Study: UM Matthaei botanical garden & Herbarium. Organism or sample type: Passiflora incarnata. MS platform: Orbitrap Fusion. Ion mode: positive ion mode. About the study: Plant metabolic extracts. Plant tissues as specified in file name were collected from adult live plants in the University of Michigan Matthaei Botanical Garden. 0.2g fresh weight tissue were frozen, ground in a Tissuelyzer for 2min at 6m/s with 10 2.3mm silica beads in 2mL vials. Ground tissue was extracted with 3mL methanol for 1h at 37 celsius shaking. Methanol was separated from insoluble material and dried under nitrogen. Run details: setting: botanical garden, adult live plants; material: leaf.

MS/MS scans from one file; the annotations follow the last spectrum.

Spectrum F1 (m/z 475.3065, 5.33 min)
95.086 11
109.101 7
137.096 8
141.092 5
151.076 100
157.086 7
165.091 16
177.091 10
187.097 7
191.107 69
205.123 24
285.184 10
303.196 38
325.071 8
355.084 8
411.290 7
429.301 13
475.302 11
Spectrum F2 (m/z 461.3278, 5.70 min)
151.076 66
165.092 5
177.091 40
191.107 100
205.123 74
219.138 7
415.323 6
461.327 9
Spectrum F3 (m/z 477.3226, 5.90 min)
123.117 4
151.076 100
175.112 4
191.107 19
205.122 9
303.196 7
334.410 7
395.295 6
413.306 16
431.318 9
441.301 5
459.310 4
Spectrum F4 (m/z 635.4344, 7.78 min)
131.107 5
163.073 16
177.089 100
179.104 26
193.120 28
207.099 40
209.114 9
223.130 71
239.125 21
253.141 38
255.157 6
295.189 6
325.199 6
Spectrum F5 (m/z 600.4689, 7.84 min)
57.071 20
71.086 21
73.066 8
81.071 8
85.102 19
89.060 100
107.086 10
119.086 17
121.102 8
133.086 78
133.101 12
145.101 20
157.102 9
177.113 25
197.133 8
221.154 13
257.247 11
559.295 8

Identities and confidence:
F1 (475.3065): Composition C28H43O6+; not identified further.
Peaks: 95.086 C7H11+; 109.101 C8H13+; 137.096 C9H13O+; 151.076 C9H11O2+; 157.086 C8H13O3+; 165.091 C10H13O2+; 177.091 C11H13O2+; 187.097 C9H15O4+; 191.107 C12H15O2+; 205.123 C13H17O2+; 285.184 C19H25O2+; 303.196 C19H27O3+; 411.290 C27H39O3+ (CH2O2 + H2O lost); 429.301 C27H41O4+ (CH2O2 lost); 475.302 C28H43O6+ precursor
F2 (461.3278): Composition C28H45O5+; not identified further.
Ranked candidates for C28H44O5 [M+H]+: COc1c(C)cc(O)cc1CC=C(C)CCC=C(C)CCC(O)C1(C)CCC(C(C)(C)O)O1 (10%); Cc1c(O)cc2c(c1C)OC(C)(CCCC(C)CCCC(C)CCC1OC1(C)C(=O)O)CC2 (in silico) (9%); CC(=O)Oc1cc(C)c2c(c1)CCC(C)(CCC(C)CCCC(CCCC(C)C)C(=O)O)O2 (4%); not listed (77%)
Peaks: 151.076 C9H11O2+; 165.092 C10H13O2+; 177.091 C11H13O2+; 191.107 C12H15O2+; 205.123 C13H17O2+; 219.138 C14H19O2+; 415.323 C27H43O3+ (CH2O2 lost); 461.327 C28H45O5+ precursor
F3 (477.3226): Composition C28H45O6+; not identified further.
Peaks: 123.117 C9H15+; 151.076 C9H11O2+; 175.112 C12H15O+; 191.107 C12H15O2+; 205.122 C13H17O2+; 303.196 C19H27O3+; 395.295 C27H39O2+ (CH6O4 lost); 413.306 C27H41O3+ (CH2O2 + H2O lost); 431.318 C27H43O4+ (CH2O2 lost); 441.301 C28H41O4+ (2 H2O lost); 459.310 C28H43O5+ (H2O lost)
F4 (635.4344): No confident match or formula.
F5 (600.4689): [M+NH4]+ of C30H62O10. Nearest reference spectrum Polidocanol, C(COCCOCCOCCOCCOCCOCCOCCOCCO)OCCCCCCCCCCCC; the fit is partial, so an isomer is as likely. The spectrum does not place double bonds or branches.
Peaks: 57.071 C4H9+; 71.086 C5H11+; 73.066 C4H9O+; 85.102 C6H13+; 89.060 C4H9O2+; 133.086 C6H13O3+; 177.113 C8H17O4+; 257.247 C16H33O2+
